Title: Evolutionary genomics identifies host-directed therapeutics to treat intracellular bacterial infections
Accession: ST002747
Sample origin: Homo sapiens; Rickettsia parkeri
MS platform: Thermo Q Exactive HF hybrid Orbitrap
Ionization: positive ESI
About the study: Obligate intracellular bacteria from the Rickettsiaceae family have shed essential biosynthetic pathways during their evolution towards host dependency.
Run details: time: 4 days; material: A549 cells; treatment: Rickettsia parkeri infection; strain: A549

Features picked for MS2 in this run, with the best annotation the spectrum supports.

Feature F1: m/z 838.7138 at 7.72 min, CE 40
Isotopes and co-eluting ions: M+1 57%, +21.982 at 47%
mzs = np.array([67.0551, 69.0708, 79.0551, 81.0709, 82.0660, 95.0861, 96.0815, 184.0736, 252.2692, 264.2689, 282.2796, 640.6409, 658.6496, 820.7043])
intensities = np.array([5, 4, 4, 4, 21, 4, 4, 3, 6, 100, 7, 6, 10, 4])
ion = ["C5H7+", "", "C6H7+", "C6H9+", "C5H8N+", "", "C6H10N+", "", "C17H34N+", "", "", "", "", ""]
Assignment: hexosylceramide; HexCer 18:1;O2/26:1; C50H95NO8; [M+H]+.

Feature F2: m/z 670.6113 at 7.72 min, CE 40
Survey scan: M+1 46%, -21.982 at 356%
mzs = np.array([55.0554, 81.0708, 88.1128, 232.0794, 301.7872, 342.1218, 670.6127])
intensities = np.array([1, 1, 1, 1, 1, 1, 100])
ion = ["C4H7+", "C6H9+", "C5H14N+", "", "", "", "precursor"]
Assignment: [M+Na]+ of Cer 42:2;O2, C42H81NO3. Another ion of the same compound would help confirm this.

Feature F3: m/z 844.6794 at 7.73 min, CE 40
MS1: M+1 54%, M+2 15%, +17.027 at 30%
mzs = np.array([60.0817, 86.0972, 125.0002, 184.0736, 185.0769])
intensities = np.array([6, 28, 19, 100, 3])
ion = ["C3H10N+", "C5H12N+", "C2H6O4P+", "C5H15NO4P+", ""]
Assignment: PC 40:1, C48H94NO8P, [M+H]+; phosphatidylcholine by its class-specific fragments.
